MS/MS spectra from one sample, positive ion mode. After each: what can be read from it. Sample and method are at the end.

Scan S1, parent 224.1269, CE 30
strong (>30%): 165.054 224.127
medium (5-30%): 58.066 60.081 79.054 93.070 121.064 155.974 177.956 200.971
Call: The ion is C12H18NO3+. Confidence 1.00. RT = 0.7 min.
Annotated peaks: 58.066 C3H8N+; 60.081 C3H10N+; 79.054 C6H7+; 93.070 C7H9+; 121.064 C8H9O+; 165.054 C9H9O3+; 224.127 precursor

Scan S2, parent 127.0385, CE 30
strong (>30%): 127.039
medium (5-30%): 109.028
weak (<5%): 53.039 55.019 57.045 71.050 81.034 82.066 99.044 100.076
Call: The ion is C6H7O3+. Confidence 1.00. RT = 0.7 min.
Annotated peaks: 53.039 C4H5+; 55.019 C3H3O+; 71.050 C4H7O+; 81.034 C5H5O+; 99.044 C5H7O2+; 109.028 C6H5O2+; 127.039 precursor

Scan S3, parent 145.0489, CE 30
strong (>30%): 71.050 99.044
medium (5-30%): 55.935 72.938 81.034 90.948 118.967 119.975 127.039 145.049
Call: The ion is C6H9O4+. Confidence 1.00. RT = 0.8 min.
Annotated peaks: 71.050 C4H7O+; 81.034 C5H5O+; 99.044 C5H7O2+; 127.039 C6H7O3+; 145.049 precursor

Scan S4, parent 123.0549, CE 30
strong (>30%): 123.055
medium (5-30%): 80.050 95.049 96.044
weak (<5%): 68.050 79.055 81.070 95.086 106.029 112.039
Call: [M+H]+ of C6H6N2O. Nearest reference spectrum Nicotinamide, NC(=O)c1cccnc1; the fit is partial, so an isomer is as likely. Ambiguous: Isonicotinamide (NC(=O)c1ccncc1) fits too. Class: Pyridines and derivatives. RT = 0.8 min.
Annotated peaks: 68.050 C4H6N+; 80.050 C5H6N+; 96.044 C5H6NO+; 106.029 C6H4NO+; 123.055 precursor

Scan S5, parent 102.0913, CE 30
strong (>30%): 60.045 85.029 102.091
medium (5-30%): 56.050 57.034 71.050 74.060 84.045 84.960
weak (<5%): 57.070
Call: The ion is C5H12NO+. Confidence 0.90. RT = 0.8 min.
Annotated peaks: 56.050 C3H6N+; 57.034 C3H5O+; 57.070 C4H9+; 60.045 C2H6NO+; 71.050 C4H7O+; 74.060 C3H8NO+; 102.091 precursor

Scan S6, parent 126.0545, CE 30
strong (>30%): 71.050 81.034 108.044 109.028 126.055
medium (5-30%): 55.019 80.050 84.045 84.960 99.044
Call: The ion is C6H8NO2+. Confidence 0.99. RT = 0.8 min.
Annotated peaks: 55.019 C3H3O+; 71.050 C4H7O+; 80.050 C5H6N+; 81.034 C5H5O+; 84.045 C4H6NO+; 99.044 C5H7O2+; 108.044 C6H6NO+; 109.028 C6H5O2+; 126.055 precursor

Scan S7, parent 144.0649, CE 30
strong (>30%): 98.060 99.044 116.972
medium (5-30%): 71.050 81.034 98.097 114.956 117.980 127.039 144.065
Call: The ion is C6H10NO3+. Confidence 1.00. RT = 0.8 min.
Annotated peaks: 71.050 C4H7O+; 81.034 C5H5O+; 98.060 C5H8NO+; 99.044 C5H7O2+; 127.039 C6H7O3+; 144.065 precursor

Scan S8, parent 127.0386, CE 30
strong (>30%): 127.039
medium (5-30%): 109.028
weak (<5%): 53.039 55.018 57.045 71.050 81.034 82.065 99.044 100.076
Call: The ion is C6H7O3+. Confidence 1.00. RT = 0.8 min.
Annotated peaks: 53.039 C4H5+; 55.018 C3H3O+; 71.050 C4H7O+; 81.034 C5H5O+; 99.044 C5H7O2+; 109.028 C6H5O2+; 127.039 precursor

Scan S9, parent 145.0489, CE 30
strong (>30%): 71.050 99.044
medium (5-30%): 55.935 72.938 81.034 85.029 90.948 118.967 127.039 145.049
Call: The ion is C6H9O4+. Confidence 1.00. RT = 0.9 min.
Annotated peaks: 71.050 C4H7O+; 81.034 C5H5O+; 85.029 C4H5O2+; 99.044 C5H7O2+; 127.039 C6H7O3+; 145.049 precursor

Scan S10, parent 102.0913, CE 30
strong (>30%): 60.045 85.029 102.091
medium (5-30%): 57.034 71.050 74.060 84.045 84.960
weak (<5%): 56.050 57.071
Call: The ion is C5H12NO+. Confidence 0.90. RT = 0.9 min.
Annotated peaks: 56.050 C3H6N+; 57.034 C3H5O+; 60.045 C2H6NO+; 71.050 C4H7O+; 74.060 C3H8NO+; 102.091 precursor

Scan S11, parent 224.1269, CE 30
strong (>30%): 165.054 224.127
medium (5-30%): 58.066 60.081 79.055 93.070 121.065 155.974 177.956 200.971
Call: The ion is C12H18NO3+. Confidence 1.00. RT = 0.9 min.
Annotated peaks: 58.066 C3H8N+; 60.081 C3H10N+; 79.055 C6H7+; 93.070 C7H9+; 121.065 C8H9O+; 165.054 C9H9O3+; 224.127 precursor

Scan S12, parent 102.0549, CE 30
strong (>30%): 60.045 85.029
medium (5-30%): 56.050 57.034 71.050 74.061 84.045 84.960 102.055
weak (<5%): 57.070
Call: The ion is C4H8NO2+. Confidence 0.99. RT = 0.9 min.
Annotated peaks: 56.050 C3H6N+; 57.034 C3H5O+; 60.045 C2H6NO+; 74.061 C3H8NO+; 84.045 C4H6NO+; 85.029 C4H5O2+; 102.055 precursor

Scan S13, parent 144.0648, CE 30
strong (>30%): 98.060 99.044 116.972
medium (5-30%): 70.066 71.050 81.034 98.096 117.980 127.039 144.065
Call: The ion is C6H10NO3+. Confidence 1.00. RT = 0.9 min.
Annotated peaks: 70.066 C4H8N+; 71.050 C4H7O+; 81.034 C5H5O+; 98.060 C5H8NO+; 99.044 C5H7O2+; 127.039 C6H7O3+; 144.065 precursor

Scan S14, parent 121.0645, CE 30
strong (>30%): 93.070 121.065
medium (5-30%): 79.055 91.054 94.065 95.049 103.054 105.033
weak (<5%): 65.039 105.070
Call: The ion is C8H9O+. Class: Benzene and substituted derivatives. Confidence 1.00. RT = 0.9 min.
Annotated peaks: 65.039 C5H5+; 79.055 C6H7+; 91.054 C7H7+; 93.070 C7H9+; 95.049 C6H7O+; 103.054 C8H7+; 105.033 C7H5O+; 121.065 precursor

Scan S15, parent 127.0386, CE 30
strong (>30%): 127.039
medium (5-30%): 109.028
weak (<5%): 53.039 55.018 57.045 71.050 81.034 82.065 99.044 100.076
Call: The ion is C6H7O3+. Confidence 1.00. RT = 0.9 min.
Annotated peaks: 53.039 C4H5+; 55.018 C3H3O+; 71.050 C4H7O+; 81.034 C5H5O+; 99.044 C5H7O2+; 109.028 C6H5O2+; 127.039 precursor

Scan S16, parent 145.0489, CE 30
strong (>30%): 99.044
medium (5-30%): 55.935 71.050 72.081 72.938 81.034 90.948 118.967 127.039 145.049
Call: The ion is C6H9O4+. Confidence 1.00. RT = 0.9 min.
Annotated peaks: 71.050 C4H7O+; 81.034 C5H5O+; 99.044 C5H7O2+; 127.039 C6H7O3+; 145.049 precursor

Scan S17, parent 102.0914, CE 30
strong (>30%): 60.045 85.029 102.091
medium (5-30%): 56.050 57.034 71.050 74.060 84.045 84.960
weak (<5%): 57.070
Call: The ion is C5H12NO+. Confidence 0.90. RT = 1.0 min.
Annotated peaks: 56.050 C3H6N+; 57.034 C3H5O+; 60.045 C2H6NO+; 71.050 C4H7O+; 74.060 C3H8NO+; 102.091 precursor

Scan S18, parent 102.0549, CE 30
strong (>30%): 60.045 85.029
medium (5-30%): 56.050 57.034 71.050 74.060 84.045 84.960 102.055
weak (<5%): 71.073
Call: The ion is C4H8NO2+. Confidence 0.99. RT = 1.0 min.
Annotated peaks: 56.050 C3H6N+; 57.034 C3H5O+; 60.045 C2H6NO+; 74.060 C3H8NO+; 84.045 C4H6NO+; 85.029 C4H5O2+; 102.055 precursor

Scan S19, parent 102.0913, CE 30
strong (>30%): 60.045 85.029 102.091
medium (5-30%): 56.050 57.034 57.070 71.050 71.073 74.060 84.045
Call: The ion is C5H12NO+. Confidence 0.90. RT = 1.1 min.
Annotated peaks: 56.050 C3H6N+; 57.034 C3H5O+; 57.070 C4H9+; 60.045 C2H6NO+; 71.050 C4H7O+; 74.060 C3H8NO+; 102.091 precursor

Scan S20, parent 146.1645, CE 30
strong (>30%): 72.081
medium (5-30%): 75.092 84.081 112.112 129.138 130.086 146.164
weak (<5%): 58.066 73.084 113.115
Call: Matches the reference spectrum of spermidine. Formula C7H19N3, ion [M+H]+, structure NCCCCNCCCN. RT = 1.1 min.
Annotated peaks: 58.066 C3H8N+; 72.081 C4H10N+ (piece *CCCCN); 75.092 C3H11N2+; 129.138 C7H17N2+; 146.164 precursor

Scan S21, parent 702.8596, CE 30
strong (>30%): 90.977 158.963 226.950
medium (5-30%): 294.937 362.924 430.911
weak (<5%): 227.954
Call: Unassigned. RT = 1.1 min

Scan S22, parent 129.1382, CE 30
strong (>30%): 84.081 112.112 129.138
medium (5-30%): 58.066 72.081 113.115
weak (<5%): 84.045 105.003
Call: The ion is C7H17N2+. Class: Organonitrogen compounds. Confidence 1.00. RT = 1.2 min.
Ranked candidates for C7H16N2 [M+H]+: 3-pyrrolidin-1-ylpropan-1-amine, NCCCN1CCCC1 38%; not listed 62%
Annotated peaks: 58.066 C3H8N+; 72.081 C4H10N+; 84.081 C5H10N+; 112.112 C7H14N+; 129.138 precursor

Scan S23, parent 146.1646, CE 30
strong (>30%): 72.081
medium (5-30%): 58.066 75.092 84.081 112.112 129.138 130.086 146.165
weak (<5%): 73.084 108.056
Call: [M+H]+ of spermidine (C7H19N3); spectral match. NCCCCNCCCN. Compound class: Organic nitrogen compounds / Organonitrogen compounds. RT = 1.3 min.
Annotated peaks: 58.066 C3H8N+; 72.081 C4H10N+ (piece *CCCCN); 75.092 C3H11N2+; 129.138 C7H17N2+; 146.165 precursor

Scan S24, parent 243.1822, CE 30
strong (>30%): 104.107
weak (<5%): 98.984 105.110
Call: Unassigned. RT = 1.3 min

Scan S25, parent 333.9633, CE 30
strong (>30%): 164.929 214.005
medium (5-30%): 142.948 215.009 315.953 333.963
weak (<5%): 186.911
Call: No confident match or formula. RT = 1.3 min

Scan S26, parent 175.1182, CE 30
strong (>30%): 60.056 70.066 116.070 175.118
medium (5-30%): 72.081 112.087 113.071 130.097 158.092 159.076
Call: Putatively Arginine (C6H14N4O2, [M+H]+): N=C(N)NCCCC(N)C(=O)O. RT = 1.4 min.
Annotated peaks: 70.066 C4H8N+; 72.081 C4H10N+; 112.087 C5H10N3+; 113.071 C5H9N2O+; 116.070 C5H10NO2+ (piece *CCCC(N)C(=O)O); 130.097 C5H12N3O+; 158.092 C6H12N3O2+; 175.118 precursor

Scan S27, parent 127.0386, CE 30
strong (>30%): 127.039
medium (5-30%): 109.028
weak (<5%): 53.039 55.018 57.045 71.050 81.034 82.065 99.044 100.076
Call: The ion is C6H7O3+. Confidence 1.00. RT = 1.4 min.
Annotated peaks: 53.039 C4H5+; 55.018 C3H3O+; 71.050 C4H7O+; 81.034 C5H5O+; 99.044 C5H7O2+; 109.028 C6H5O2+; 127.039 precursor

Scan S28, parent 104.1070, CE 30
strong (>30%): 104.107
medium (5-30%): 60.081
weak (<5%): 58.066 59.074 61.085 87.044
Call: The ion is C5H14NO+. Possibly formed in the source. Confidence 1.00. RT = 1.4 min.
Annotated peaks: 58.066 C3H8N+; 60.081 C3H10N+; 104.107 precursor

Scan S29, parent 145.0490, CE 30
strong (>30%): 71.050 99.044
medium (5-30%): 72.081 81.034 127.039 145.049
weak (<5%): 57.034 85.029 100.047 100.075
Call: The ion is C6H9O4+. Possibly formed in the source. Confidence 1.00. RT = 1.4 min.
Annotated peaks: 71.050 C4H7O+; 81.034 C5H5O+; 85.029 C4H5O2+; 99.044 C5H7O2+; 127.039 C6H7O3+; 145.049 precursor

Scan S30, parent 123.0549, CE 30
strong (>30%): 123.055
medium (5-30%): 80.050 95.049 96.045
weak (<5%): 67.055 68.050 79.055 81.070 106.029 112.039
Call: The ion is C6H7N2O+. Confidence 1.00. RT = 1.4 min.
Annotated peaks: 67.055 C5H7+; 68.050 C4H6N+; 80.050 C5H6N+; 96.045 C5H6NO+; 106.029 C6H4NO+; 123.055 precursor

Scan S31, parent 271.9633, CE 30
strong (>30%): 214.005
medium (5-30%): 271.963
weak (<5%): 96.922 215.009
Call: Unassigned. RT = 1.4 min

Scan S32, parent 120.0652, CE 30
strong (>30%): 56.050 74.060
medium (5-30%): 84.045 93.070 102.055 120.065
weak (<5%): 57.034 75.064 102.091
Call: Ion C4H10NO3+, likely [M+H]+ of C4H9NO3; structure open. Class: Carboxylic acids and derivatives. Confidence 1.00. RT = 1.4 min.
Ranked candidates for C4H9NO3 [M+H]+: threonine, CC(O)C(N)C(=O)O 16%; not listed 84%
Annotated peaks: 56.050 C3H6N+; 74.060 C3H8NO+; 84.045 C4H6NO+; 102.055 C4H8NO2+; 120.065 precursor

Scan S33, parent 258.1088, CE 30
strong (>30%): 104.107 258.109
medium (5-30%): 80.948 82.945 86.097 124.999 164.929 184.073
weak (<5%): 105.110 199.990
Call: The ion is C8H21NO6P+. Class: Glycerophospholipids. Confidence 1.00. RT = 1.4 min.
Annotated peaks: 86.097 C5H12N+; 104.107 C5H14NO+; 124.999 C2H6O4P+; 184.073 C5H15NO4P+; 258.109 precursor

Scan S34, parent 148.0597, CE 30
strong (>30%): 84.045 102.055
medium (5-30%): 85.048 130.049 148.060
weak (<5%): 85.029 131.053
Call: [M+H]+, C5H9NO4, NC(CCC(=O)O)C(=O)O, glutamic acid [level 2]. RT = 1.4 min.
Annotated peaks: 84.045 C4H6NO+; 85.029 C4H5O2+; 102.055 C4H8NO2+; 130.049 C5H8NO3+; 148.060 precursor

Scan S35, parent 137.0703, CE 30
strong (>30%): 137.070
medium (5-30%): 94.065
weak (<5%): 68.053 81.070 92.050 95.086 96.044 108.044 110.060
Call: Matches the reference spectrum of 1-Methylnicotinamide. Formula C7H9N2O, ion [M]+, structure C[n+]1cccc(C(=N)O)c1. RT = 1.4 min.
Annotated peaks: 92.050 C6H6N+; 94.065 C6H8N+; 96.044 C5H6NO+; 108.044 C6H6NO+; 110.060 C6H8NO+; 137.070 precursor

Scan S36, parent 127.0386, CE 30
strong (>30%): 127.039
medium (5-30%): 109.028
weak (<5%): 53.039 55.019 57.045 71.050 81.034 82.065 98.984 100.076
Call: The ion is C6H7O3+. Confidence 1.00. RT = 1.5 min.
Annotated peaks: 53.039 C4H5+; 55.019 C3H3O+; 71.050 C4H7O+; 81.034 C5H5O+; 109.028 C6H5O2+; 127.039 precursor

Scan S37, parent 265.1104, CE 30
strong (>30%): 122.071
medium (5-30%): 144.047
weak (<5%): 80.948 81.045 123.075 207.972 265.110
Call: The ion is C12H17N4OS+. Confidence 1.00. RT = 1.5 min.
Annotated peaks: 122.071 C6H8N3+; 144.047 C6H10NOS+; 265.110 precursor

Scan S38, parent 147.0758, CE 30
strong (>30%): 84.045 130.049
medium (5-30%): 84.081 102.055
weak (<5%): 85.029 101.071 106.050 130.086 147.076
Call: Glutamine, C5H10N2O3, [M+H]+, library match (level 2). SMILES N=C(O)CCC(N)C(=O)O. RT = 1.5 min.
Annotated peaks: 84.045 C4H6NO+; 85.029 C4H5O2+; 101.071 C4H9N2O+; 102.055 C4H8NO2+; 130.049 C5H8NO3+; 147.076 precursor

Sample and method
Organism: Homo sapiens
Time: 72 h pyruvate deprivation
Material: colorectal cancer cells
Treatment: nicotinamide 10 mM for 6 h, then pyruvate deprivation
Method: positive mode, HSS T3 reversed phase
Strain: RKO
Sample: genotype: wild-type
Dataset: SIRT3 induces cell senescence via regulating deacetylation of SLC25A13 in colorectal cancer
